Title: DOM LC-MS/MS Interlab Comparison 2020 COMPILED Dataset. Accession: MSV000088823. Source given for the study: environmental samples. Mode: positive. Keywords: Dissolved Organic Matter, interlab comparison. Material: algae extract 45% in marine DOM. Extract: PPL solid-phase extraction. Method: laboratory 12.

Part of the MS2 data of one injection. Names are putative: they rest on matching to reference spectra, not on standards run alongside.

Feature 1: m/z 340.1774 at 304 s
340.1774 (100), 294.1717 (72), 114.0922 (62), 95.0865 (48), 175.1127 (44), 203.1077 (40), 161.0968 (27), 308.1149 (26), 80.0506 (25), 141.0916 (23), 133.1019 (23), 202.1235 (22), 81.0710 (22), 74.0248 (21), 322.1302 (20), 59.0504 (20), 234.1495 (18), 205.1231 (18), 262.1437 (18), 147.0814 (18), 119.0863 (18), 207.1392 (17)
C17H26NO6+; most likely C17H25NO6 as [M+H]+. No structure assigned. Likely class: Carboxylic acids and derivatives.
Peak assignments: 340.1774 = C17H26NO6+ precursor | 294.1717 = C16H24NO4+ | 262.1437 = C15H20NO3+ | 234.1495 = C14H20NO2+ | 207.1392 = C13H19O2+ | 205.1231 = C13H17O2+ | 203.1077 = C13H15O2+ | 202.1235 = C13H16NO+ | 175.1127 = C12H15O+ | 161.0968 = C11H13O+ | 147.0814 = C10H11O+ | 141.0916 = C8H13O2+ | 119.0863 = C9H11+ | 114.0922 = C6H12NO+ | 95.0865 = C7H11+ | 81.0710 = C6H9+ | 80.0506 = C5H6N+ | 74.0248 = C2H4NO2+ | 59.0504 = C3H7O+

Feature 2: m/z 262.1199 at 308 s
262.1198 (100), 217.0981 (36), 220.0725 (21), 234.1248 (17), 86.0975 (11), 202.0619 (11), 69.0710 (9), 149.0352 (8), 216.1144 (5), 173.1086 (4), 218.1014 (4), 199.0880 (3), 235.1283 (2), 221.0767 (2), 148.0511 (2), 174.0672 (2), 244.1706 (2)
Imazapyr, C13H15N3O3, [M+H]+, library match (level 2). SMILES c1(C2=NC(C)(C(C)C)C(=O)N2)ncccc1C(=O)O.
Peak assignments: 262.1198 = C13H16N3O3+ precursor | 234.1248 = C12H16N3O2+ | 220.0725 = C10H10N3O3+ | 217.0981 = C12H13N2O2+ | 216.1144 = C12H14N3O+ | 202.0619 = C10H8N3O2+ | 199.0880 = C12H11N2O+ | 174.0672 = C9H8N3O+ | 173.1086 = C11H13N2+ | 149.0352 = C7H5N2O2+ | 148.0511 = C7H6N3O+ | 86.0975 = C5H12N+ | 69.0710 = C5H9+

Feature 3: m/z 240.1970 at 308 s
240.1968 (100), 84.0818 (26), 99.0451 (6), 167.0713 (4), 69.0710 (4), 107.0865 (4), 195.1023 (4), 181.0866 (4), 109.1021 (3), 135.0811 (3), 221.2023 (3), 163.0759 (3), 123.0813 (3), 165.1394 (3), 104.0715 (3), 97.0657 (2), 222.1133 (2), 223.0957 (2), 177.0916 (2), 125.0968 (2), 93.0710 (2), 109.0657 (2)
Composition C14H26NO2+; not identified further.
Peak assignments: 240.1968 = C14H26NO2+ precursor | 125.0968 = C8H13O+ | 109.1021 = C8H13+ | 109.0657 = C7H9O+ | 107.0865 = C8H11+ | 104.0715 = C4H10NO2+ | 99.0451 = C5H7O2+ | 97.0657 = C6H9O+ | 93.0710 = C7H9+ | 84.0818 = C5H10N+ | 69.0710 = C5H9+

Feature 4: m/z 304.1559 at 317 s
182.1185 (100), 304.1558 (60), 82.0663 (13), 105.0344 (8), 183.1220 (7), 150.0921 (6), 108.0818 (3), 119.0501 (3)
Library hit: Cocaine; C17H21NO4; [M+H]+; COC(=O)C1C(OC(=O)c2ccccc2)CC2CCC1N2C. Stereochemistry is not determined.
Peak assignments: 304.1558 = C17H22NO4+ precursor | 182.1185 = C10H16NO2+ (piece *C1CC2CCC(C1C(=O)OC)N2C) | 150.0921 = C9H12NO+ | 119.0501 = C8H7O+ | 108.0818 = C7H10N+ | 105.0344 = C7H5O+ benzoyl | 82.0663 = C5H8N+

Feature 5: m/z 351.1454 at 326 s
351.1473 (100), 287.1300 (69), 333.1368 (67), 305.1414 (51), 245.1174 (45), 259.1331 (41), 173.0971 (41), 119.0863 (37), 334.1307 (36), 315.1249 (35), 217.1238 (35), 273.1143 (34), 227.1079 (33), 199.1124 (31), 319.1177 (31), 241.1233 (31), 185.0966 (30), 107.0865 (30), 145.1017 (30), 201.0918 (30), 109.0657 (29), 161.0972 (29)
C18H23O7+; most likely C18H22O7 as [M+H]+. No structure assigned.
Peak assignments: 351.1473 = C18H23O7+ precursor | 333.1368 = C18H21O6+ | 319.1177 = C17H19O6+ | 315.1249 = C18H19O5+ | 305.1414 = C17H21O5+ | 287.1300 = C17H19O4+ | 273.1143 = C16H17O4+ | 259.1331 = C16H19O3+ | 245.1174 = C15H17O3+ | 241.1233 = C16H17O2+ | 227.1079 = C15H15O2+ | 217.1238 = C14H17O2+ | 201.0918 = C13H13O2+ | 199.1124 = C14H15O+ | 185.0966 = C13H13O+ | 173.0971 = C12H13O+ | 161.0972 = C11H13O+ | 145.1017 = C11H13+ | 119.0863 = C9H11+ | 109.0657 = C7H9O+ | 107.0865 = C8H11+

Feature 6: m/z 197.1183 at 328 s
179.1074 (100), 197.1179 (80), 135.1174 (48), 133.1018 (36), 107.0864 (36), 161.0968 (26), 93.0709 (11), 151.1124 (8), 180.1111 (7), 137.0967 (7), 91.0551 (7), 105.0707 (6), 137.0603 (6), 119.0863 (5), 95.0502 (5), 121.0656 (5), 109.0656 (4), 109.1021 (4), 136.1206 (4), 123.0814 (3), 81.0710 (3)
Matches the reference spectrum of Loliolide. Formula C11H16O3, ion [M+H]+, structure C1C(O)CC2(C)OC(=O)C=C2C1(C)C.
Peak assignments: 197.1179 = C11H17O3+ precursor | 179.1074 = C11H15O2+ | 161.0968 = C11H13O+ | 151.1124 = C10H15O+ | 137.0967 = C9H13O+ | 137.0603 = C8H9O2+ | 135.1174 = C10H15+ | 121.0656 = C8H9O+ | 119.0863 = C9H11+ | 109.1021 = C8H13+ | 109.0656 = C7H9O+ | 107.0864 = C8H11+ | 105.0707 = C8H9+ | 95.0502 = C6H7O+ | 93.0709 = C7H9+ | 91.0551 = C7H7+ | 81.0710 = C6H9+

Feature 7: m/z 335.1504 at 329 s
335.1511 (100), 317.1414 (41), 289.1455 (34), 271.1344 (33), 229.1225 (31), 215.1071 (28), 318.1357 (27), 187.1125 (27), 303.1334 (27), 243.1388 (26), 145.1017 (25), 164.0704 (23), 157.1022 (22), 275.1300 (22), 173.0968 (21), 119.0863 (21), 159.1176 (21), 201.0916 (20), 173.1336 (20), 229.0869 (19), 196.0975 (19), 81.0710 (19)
C18H23O6+; most likely C18H22O6 as [M+H]+. No structure assigned.
Candidates for C18H22O6 [M+H]+, with the chance of each: CC(O)c1oc(=O)cc2c1CC1OC(=O)C3(C)CCC(O)C2(C)C13 0.06 | Tetrodecamycin, C=C1OC(=O)C2=C1OC1C(O)C3(O)CCCCC3C(C)(C2=O)C1C 0.04 | not listed 0.90
Peak assignments: 335.1511 = C18H23O6+ precursor | 317.1414 = C18H21O5+ | 289.1455 = C17H21O4+ | 275.1300 = C16H19O4+ | 271.1344 = C17H19O3+ | 243.1388 = C16H19O2+ | 229.1225 = C15H17O2+ | 229.0869 = C14H13O3+ | 215.1071 = C14H15O2+ | 201.0916 = C13H13O2+ | 187.1125 = C13H15O+ | 173.1336 = C13H17+ | 173.0968 = C12H13O+ | 159.1176 = C12H15+ | 157.1022 = C12H13+ | 145.1017 = C11H13+ | 119.0863 = C9H11+ | 81.0710 = C6H9+

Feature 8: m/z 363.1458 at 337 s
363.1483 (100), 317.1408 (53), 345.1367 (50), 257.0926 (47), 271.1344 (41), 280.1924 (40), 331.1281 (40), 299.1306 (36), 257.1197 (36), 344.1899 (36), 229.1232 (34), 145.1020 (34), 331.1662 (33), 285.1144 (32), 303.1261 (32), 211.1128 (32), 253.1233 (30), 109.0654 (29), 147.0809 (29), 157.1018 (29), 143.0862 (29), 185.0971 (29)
C19H23O7+; most likely C19H22O7 as [M+H]+. No structure assigned.
Candidates for C19H22O7 [M+H]+, with the chance of each: Nagilactone C, CC(C)c1oc(=O)cc2c1C(O)C1OC(=O)C3(C)C(O)C4OC4C2(C)C13 0.19 | CC1C(=O)OC2CC34C5OC(=O)C3(OC3OC(=O)C(C)C34C(C)C5C)C21 0.11 | CC(CO)C1OC(=O)C=C2C3(C)CC4OC4C4(C)C(=O)OC(C34)C3OC213 0.05 | Diosbulbin C, CC12CC(c3ccoc3)OC13CC(OC3=O)C1C(C(=O)O)CC(O)CC12 0.05 | not listed 0.60
Peak assignments: 363.1483 = C19H23O7+ precursor | 345.1367 = C19H21O6+ | 317.1408 = C18H21O5+ | 303.1261 = C17H19O5+ | 299.1306 = C18H19O4+ | 285.1144 = C17H17O4+ | 271.1344 = C17H19O3+ | 257.1197 = C16H17O3+ | 253.1233 = C17H17O2+ | 229.1232 = C15H17O2+ | 211.1128 = C15H15O+ | 185.0971 = C13H13O+ | 157.1018 = C12H13+ | 147.0809 = C10H11O+ | 145.1020 = C11H13+ | 143.0862 = C11H11+ | 109.0654 = C7H9O+

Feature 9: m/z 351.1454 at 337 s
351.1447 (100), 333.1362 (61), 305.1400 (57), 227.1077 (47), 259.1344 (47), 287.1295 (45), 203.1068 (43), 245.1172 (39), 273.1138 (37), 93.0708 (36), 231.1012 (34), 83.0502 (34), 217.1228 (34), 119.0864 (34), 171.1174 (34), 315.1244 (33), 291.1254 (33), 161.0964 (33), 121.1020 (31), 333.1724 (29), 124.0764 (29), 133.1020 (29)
C18H23O7+; most likely C18H22O7 as [M+H]+. No structure assigned.
Peak assignments: 351.1447 = C18H23O7+ precursor | 333.1362 = C18H21O6+ | 315.1244 = C18H19O5+ | 305.1400 = C17H21O5+ | 291.1254 = C16H19O5+ | 287.1295 = C17H19O4+ | 273.1138 = C16H17O4+ | 259.1344 = C16H19O3+ | 245.1172 = C15H17O3+ | 227.1077 = C15H15O2+ | 217.1228 = C14H17O2+ | 203.1068 = C13H15O2+ | 171.1174 = C13H15+ | 161.0964 = C11H13O+ | 119.0864 = C9H11+ | 93.0708 = C7H9+ | 83.0502 = C5H7O+

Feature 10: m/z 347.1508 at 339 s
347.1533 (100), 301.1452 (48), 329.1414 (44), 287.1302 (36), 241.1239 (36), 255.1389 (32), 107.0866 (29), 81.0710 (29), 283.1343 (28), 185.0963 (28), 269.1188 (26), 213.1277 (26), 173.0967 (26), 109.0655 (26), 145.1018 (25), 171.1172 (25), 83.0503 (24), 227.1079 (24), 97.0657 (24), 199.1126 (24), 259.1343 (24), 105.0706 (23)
Composition C19H23O6+; not identified further.
Peak assignments: 347.1533 = C19H23O6+ precursor | 329.1414 = C19H21O5+ | 301.1452 = C18H21O4+ | 287.1302 = C17H19O4+ | 283.1343 = C18H19O3+ | 269.1188 = C17H17O3+ | 259.1343 = C16H19O3+ | 255.1389 = C17H19O2+ | 241.1239 = C16H17O2+ | 227.1079 = C15H15O2+ | 213.1277 = C15H17O+ | 199.1126 = C14H15O+ | 185.0963 = C13H13O+ | 173.0967 = C12H13O+ | 171.1172 = C13H15+ | 145.1018 = C11H13+ | 109.0655 = C7H9O+ | 107.0866 = C8H11+ | 105.0706 = C8H9+ | 97.0657 = C6H9O+ | 83.0503 = C5H7O+ | 81.0710 = C6H9+

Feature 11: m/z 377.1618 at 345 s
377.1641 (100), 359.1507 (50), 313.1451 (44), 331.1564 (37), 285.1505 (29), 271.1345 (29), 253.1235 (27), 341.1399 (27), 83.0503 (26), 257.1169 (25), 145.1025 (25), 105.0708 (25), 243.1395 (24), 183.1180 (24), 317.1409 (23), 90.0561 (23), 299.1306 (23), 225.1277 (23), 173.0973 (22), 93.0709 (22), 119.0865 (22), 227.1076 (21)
C20H25O7+; most likely C20H24O7 as [M+H]+. No structure assigned.
Peak assignments: 377.1641 = C20H25O7+ precursor | 359.1507 = C20H23O6+ | 341.1399 = C20H21O5+ | 331.1564 = C19H23O5+ | 317.1409 = C18H21O5+ | 313.1451 = C19H21O4+ | 299.1306 = C18H19O4+ | 285.1505 = C18H21O3+ | 271.1345 = C17H19O3+ | 253.1235 = C17H17O2+ | 243.1395 = C16H19O2+ | 227.1076 = C15H15O2+ | 225.1277 = C16H17O+ | 183.1180 = C14H15+ | 173.0973 = C12H13O+ | 145.1025 = C11H13+ | 119.0865 = C9H11+ | 105.0708 = C8H9+ | 93.0709 = C7H9+ | 83.0503 = C5H7O+

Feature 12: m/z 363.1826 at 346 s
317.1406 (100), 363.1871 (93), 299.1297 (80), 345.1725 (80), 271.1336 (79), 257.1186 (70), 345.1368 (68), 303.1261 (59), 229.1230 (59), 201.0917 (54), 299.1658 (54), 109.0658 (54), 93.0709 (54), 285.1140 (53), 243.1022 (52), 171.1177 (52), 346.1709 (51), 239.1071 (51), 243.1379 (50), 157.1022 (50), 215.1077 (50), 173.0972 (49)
C20H27O6+; most likely C20H26O6 as [M+H]+. No structure assigned.
Peak assignments: 345.1725 = C20H25O5+ | 317.1406 = C18H21O5+ | 303.1261 = C17H19O5+ | 299.1658 = C19H23O3+ | 299.1297 = C18H19O4+ | 285.1140 = C17H17O4+ | 271.1336 = C17H19O3+ | 257.1186 = C16H17O3+ | 243.1022 = C15H15O3+ | 229.1230 = C15H17O2+ | 215.1077 = C14H15O2+ | 201.0917 = C13H13O2+ | 173.0972 = C12H13O+ | 171.1177 = C13H15+ | 157.1022 = C12H13+ | 109.0658 = C7H9O+ | 93.0709 = C7H9+

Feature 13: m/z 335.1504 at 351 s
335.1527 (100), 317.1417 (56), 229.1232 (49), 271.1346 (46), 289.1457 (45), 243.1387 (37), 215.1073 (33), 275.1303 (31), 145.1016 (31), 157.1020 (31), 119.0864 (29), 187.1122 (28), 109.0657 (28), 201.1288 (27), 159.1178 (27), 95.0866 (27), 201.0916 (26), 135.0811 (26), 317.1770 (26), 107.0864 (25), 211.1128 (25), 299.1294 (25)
C18H23O6+; most likely C18H22O6 as [M+H]+. No structure assigned.
Peak assignments: 335.1527 = C18H23O6+ precursor | 317.1417 = C18H21O5+ | 299.1294 = C18H19O4+ | 289.1457 = C17H21O4+ | 275.1303 = C16H19O4+ | 271.1346 = C17H19O3+ | 243.1387 = C16H19O2+ | 229.1232 = C15H17O2+ | 215.1073 = C14H15O2+ | 211.1128 = C15H15O+ | 201.1288 = C14H17O+ | 201.0916 = C13H13O2+ | 187.1122 = C13H15O+ | 159.1178 = C12H15+ | 157.1020 = C12H13+ | 145.1016 = C11H13+ | 119.0864 = C9H11+ | 109.0657 = C7H9O+ | 107.0864 = C8H11+ | 95.0866 = C7H11+

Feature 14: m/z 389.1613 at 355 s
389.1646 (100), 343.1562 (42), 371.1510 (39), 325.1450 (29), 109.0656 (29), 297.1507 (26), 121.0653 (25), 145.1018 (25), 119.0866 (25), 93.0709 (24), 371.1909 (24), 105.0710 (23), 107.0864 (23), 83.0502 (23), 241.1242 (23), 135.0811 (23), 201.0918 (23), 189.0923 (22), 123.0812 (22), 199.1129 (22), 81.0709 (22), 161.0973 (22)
C21H25O7+; most likely C21H24O7 as [M+H]+. No structure assigned.
Peak assignments: 389.1646 = C21H25O7+ precursor | 371.1510 = C21H23O6+ | 343.1562 = C20H23O5+ | 325.1450 = C20H21O4+ | 297.1507 = C19H21O3+ | 241.1242 = C16H17O2+ | 201.0918 = C13H13O2+ | 199.1129 = C14H15O+ | 189.0923 = C12H13O2+ | 161.0973 = C11H13O+ | 145.1018 = C11H13+ | 121.0653 = C8H9O+ | 119.0866 = C9H11+ | 109.0656 = C7H9O+ | 107.0864 = C8H11+ | 105.0710 = C8H9+ | 93.0709 = C7H9+ | 83.0502 = C5H7O+ | 81.0709 = C6H9+

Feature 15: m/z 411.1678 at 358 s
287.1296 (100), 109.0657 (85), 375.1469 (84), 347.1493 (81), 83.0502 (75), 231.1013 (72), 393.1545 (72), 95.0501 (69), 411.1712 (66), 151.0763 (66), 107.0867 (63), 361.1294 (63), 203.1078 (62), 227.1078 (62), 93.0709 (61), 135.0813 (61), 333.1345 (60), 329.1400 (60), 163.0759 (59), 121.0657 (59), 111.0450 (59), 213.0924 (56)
Ion formula probably C20H27O9+.
Candidates for C20H26O9 [M+H]+, with the chance of each: 13,21-dihydroeurycomanone, CC1=CC(=O)C(O)C2(C)C1CC1OC(=O)C(O)C3(O)C(C)C(O)C4(O)OCC13C42 0.18 | not listed 0.82
Peak assignments: 411.1712 = C20H27O9+ precursor | 393.1545 = C20H25O8+ | 375.1469 = C20H23O7+ | 361.1294 = C19H21O7+ | 347.1493 = C19H23O6+ | 333.1345 = C18H21O6+ | 329.1400 = C19H21O5+ | 287.1296 = C17H19O4+ | 227.1078 = C15H15O2+ | 213.0924 = C14H13O2+ | 203.1078 = C13H15O2+ | 163.0759 = C10H11O2+ | 151.0763 = C9H11O2+ | 121.0657 = C8H9O+ | 111.0450 = C6H7O2+ | 109.0657 = C7H9O+ | 107.0867 = C8H11+ | 95.0501 = C6H7O+ | 93.0709 = C7H9+ | 83.0502 = C5H7O+

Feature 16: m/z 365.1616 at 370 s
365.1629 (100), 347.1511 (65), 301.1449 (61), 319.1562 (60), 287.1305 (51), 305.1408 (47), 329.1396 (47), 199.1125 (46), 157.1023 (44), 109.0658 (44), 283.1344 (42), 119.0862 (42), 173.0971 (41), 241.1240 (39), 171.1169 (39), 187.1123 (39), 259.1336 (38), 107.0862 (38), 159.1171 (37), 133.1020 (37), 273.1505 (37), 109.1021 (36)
C19H25O7+; most likely C19H24O7 as [M+H]+. No structure assigned.
Peak assignments: 365.1629 = C19H25O7+ precursor | 347.1511 = C19H23O6+ | 329.1396 = C19H21O5+ | 319.1562 = C18H23O5+ | 305.1408 = C17H21O5+ | 301.1449 = C18H21O4+ | 287.1305 = C17H19O4+ | 283.1344 = C18H19O3+ | 273.1505 = C17H21O3+ | 259.1336 = C16H19O3+ | 241.1240 = C16H17O2+ | 199.1125 = C14H15O+ | 187.1123 = C13H15O+ | 173.0971 = C12H13O+ | 171.1169 = C13H15+ | 159.1171 = C12H15+ | 157.1023 = C12H13+ | 119.0862 = C9H11+ | 109.1021 = C8H13+ | 109.0658 = C7H9O+ | 107.0862 = C8H11+

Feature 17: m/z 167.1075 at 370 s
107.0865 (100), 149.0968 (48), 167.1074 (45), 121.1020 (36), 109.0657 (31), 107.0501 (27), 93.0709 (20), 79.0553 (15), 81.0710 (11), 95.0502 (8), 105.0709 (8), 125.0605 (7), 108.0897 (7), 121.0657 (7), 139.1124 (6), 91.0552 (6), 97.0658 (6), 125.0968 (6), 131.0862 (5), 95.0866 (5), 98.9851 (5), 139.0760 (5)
Composition C10H15O2+; not identified further.
Peak assignments: 167.1074 = C10H15O2+ precursor | 149.0968 = C10H13O+ | 139.1124 = C9H15O+ | 139.0760 = C8H11O2+ | 131.0862 = C10H11+ | 125.0968 = C8H13O+ | 125.0605 = C7H9O2+ | 121.0657 = C8H9O+ | 109.0657 = C7H9O+ | 107.0865 = C8H11+ | 107.0501 = C7H7O+ | 105.0709 = C8H9+ | 97.0658 = C6H9O+ | 95.0866 = C7H11+ | 95.0502 = C6H7O+ | 93.0709 = C7H9+ | 91.0552 = C7H7+ | 81.0710 = C6H9+ | 79.0553 = C6H7+

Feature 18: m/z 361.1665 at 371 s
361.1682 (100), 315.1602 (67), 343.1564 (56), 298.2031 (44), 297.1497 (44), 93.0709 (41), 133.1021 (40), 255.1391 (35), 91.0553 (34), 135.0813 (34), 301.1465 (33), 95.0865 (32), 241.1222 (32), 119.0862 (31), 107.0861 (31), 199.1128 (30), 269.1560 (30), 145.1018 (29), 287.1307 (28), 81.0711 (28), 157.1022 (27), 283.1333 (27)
C20H25O6+; most likely C20H24O6 as [M+H]+. No structure assigned.
Candidates for C20H24O6 [M+H]+, with the chance of each: Triptolide, CC(C)C12OC1C1OC13C1(C)CCC4=C(COC4=O)C1CC1OC13C2O 0.44 | not listed 0.56
Peak assignments: 361.1682 = C20H25O6+ precursor | 343.1564 = C20H23O5+ | 315.1602 = C19H23O4+ | 301.1465 = C18H21O4+ | 297.1497 = C19H21O3+ | 287.1307 = C17H19O4+ | 283.1333 = C18H19O3+ | 269.1560 = C18H21O2+ | 255.1391 = C17H19O2+ | 199.1128 = C14H15O+ | 157.1022 = C12H13+ | 145.1018 = C11H13+ | 119.0862 = C9H11+ | 107.0861 = C8H11+ | 95.0865 = C7H11+ | 93.0709 = C7H9+ | 91.0553 = C7H7+ | 81.0711 = C6H9+

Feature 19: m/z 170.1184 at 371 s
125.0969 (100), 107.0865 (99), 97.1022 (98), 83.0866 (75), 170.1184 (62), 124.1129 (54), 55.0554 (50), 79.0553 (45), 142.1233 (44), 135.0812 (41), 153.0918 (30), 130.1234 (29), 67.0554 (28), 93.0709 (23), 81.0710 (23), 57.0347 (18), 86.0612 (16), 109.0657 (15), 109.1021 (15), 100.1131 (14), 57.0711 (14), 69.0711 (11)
Composition C9H16NO2+; not identified further. May be an in-source fragment.
Peak assignments: 170.1184 = C9H16NO2+ precursor | 153.0918 = C9H13O2+ | 142.1233 = C8H16NO+ | 125.0969 = C8H13O+ | 124.1129 = C8H14N+ | 109.1021 = C8H13+ | 109.0657 = C7H9O+ | 107.0865 = C8H11+ | 100.1131 = C6H14N+ | 97.1022 = C7H13+ | 93.0709 = C7H9+ | 86.0612 = C4H8NO+ | 83.0866 = C6H11+ | 81.0710 = C6H9+ | 79.0553 = C6H7+ | 69.0711 = C5H9+ | 67.0554 = C5H7+ | 57.0711 = C4H9+ | 57.0347 = C3H5O+ | 55.0554 = C4H7+

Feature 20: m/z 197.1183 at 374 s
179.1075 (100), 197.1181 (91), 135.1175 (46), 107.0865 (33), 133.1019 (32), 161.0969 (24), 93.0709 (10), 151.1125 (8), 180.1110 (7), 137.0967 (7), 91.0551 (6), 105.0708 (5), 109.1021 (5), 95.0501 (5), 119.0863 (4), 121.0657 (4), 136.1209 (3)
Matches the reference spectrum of Loliolide. Formula C11H16O3, ion [M+H]+, structure CC1(C)CC(O)CC2(C)OC(=O)C=C12.
Peak assignments: 197.1181 = C11H17O3+ precursor | 179.1075 = C11H15O2+ | 161.0969 = C11H13O+ | 151.1125 = C10H15O+ | 137.0967 = C9H13O+ | 135.1175 = C10H15+ | 121.0657 = C8H9O+ | 119.0863 = C9H11+ | 109.1021 = C8H13+ | 107.0865 = C8H11+ | 105.0708 = C8H9+ | 95.0501 = C6H7O+ | 93.0709 = C7H9+ | 91.0551 = C7H7+

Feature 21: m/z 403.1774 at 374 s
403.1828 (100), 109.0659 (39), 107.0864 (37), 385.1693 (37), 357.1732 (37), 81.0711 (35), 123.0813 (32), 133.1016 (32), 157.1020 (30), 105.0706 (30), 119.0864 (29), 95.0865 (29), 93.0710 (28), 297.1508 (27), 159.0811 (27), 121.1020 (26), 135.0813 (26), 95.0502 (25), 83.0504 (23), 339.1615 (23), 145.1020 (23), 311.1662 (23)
Composition C22H27O7+; not identified further.
Peak assignments: 357.1732 = C21H25O5+ | 339.1615 = C21H23O4+ | 311.1662 = C20H23O3+ | 297.1508 = C19H21O3+ | 159.0811 = C11H11O+ | 157.1020 = C12H13+ | 145.1020 = C11H13+ | 119.0864 = C9H11+ | 109.0659 = C7H9O+ | 107.0864 = C8H11+ | 105.0706 = C8H9+ | 95.0865 = C7H11+ | 95.0502 = C6H7O+ | 93.0710 = C7H9+ | 83.0504 = C5H7O+ | 81.0711 = C6H9+

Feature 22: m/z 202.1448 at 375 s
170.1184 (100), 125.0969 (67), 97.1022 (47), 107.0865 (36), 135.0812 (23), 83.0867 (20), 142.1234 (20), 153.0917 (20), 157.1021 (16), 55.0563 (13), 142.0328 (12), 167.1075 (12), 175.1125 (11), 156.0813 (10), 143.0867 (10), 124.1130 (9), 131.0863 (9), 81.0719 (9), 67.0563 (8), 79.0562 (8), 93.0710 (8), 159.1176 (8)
C10H20NO3+; most likely C10H19NO3 as [M+H]+. No structure assigned.
Candidates for C10H19NO3 [M+H]+, with the chance of each: methyl 9-amino-9-oxononanoate, COC(=O)CCCCCCCC(N)=O 0.42 | 10-amino-10-oxodecanoic acid, NC(=O)CCCCCCCCC(=O)O 0.03 | 8-amino-3,6-dimethyl-8-oxooctanoic acid, CC(CCC(C)CC(=O)O)CC(N)=O 0.03 | not listed 0.52
Peak assignments: 170.1184 = C9H16NO2+ | 167.1075 = C10H15O2+ | 153.0917 = C9H13O2+ | 142.1234 = C8H16NO+ | 131.0863 = C10H11+ | 125.0969 = C8H13O+ | 124.1130 = C8H14N+ | 107.0865 = C8H11+ | 97.1022 = C7H13+ | 93.0710 = C7H9+ | 83.0867 = C6H11+

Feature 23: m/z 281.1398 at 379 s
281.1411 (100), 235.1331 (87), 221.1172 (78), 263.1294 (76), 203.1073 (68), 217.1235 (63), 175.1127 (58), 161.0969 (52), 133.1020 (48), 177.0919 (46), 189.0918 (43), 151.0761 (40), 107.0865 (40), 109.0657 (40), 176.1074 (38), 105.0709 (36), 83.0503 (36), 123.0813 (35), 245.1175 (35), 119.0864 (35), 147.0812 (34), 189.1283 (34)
C15H21O5+; most likely C15H20O5 as [M+H]+. No structure assigned.
Peak assignments: 281.1411 = C15H21O5+ precursor | 263.1294 = C15H19O4+ | 245.1175 = C15H17O3+ | 235.1331 = C14H19O3+ | 221.1172 = C13H17O3+ | 217.1235 = C14H17O2+ | 203.1073 = C13H15O2+ | 189.1283 = C13H17O+ | 189.0918 = C12H13O2+ | 177.0919 = C11H13O2+ | 175.1127 = C12H15O+ | 161.0969 = C11H13O+ | 151.0761 = C9H11O2+ | 147.0812 = C10H11O+ | 119.0864 = C9H11+ | 109.0657 = C7H9O+ | 107.0865 = C8H11+ | 105.0709 = C8H9+ | 83.0503 = C5H7O+

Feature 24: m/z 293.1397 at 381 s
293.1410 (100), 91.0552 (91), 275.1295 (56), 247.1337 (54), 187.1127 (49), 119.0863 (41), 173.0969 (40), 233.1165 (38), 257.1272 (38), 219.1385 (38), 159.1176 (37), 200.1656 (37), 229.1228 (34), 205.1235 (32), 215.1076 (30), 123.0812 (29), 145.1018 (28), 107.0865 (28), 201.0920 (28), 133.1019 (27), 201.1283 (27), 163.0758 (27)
Composition C16H21O5+; not identified further.
Peak assignments: 293.1410 = C16H21O5+ precursor | 275.1295 = C16H19O4+ | 247.1337 = C15H19O3+ | 229.1228 = C15H17O2+ | 219.1385 = C14H19O2+ | 215.1076 = C14H15O2+ | 205.1235 = C13H17O2+ | 201.1283 = C14H17O+ | 201.0920 = C13H13O2+ | 187.1127 = C13H15O+ | 173.0969 = C12H13O+ | 163.0758 = C10H11O2+ | 159.1176 = C12H15+ | 145.1018 = C11H13+ | 119.0863 = C9H11+ | 107.0865 = C8H11+ | 91.0552 = C7H7+

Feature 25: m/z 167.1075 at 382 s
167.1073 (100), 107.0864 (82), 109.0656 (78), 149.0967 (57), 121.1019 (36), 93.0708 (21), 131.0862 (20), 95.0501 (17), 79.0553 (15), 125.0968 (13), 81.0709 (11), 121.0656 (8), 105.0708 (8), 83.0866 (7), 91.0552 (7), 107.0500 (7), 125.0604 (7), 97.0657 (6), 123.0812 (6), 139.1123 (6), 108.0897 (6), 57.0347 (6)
Composition C10H15O2+; not identified further.
Peak assignments: 167.1073 = C10H15O2+ precursor | 149.0967 = C10H13O+ | 139.1123 = C9H15O+ | 131.0862 = C10H11+ | 125.0968 = C8H13O+ | 125.0604 = C7H9O2+ | 121.0656 = C8H9O+ | 109.0656 = C7H9O+ | 107.0864 = C8H11+ | 107.0500 = C7H7O+ | 105.0708 = C8H9+ | 97.0657 = C6H9O+ | 95.0501 = C6H7O+ | 93.0708 = C7H9+ | 91.0552 = C7H7+ | 83.0866 = C6H11+ | 81.0709 = C6H9+ | 79.0553 = C6H7+ | 57.0347 = C3H5O+
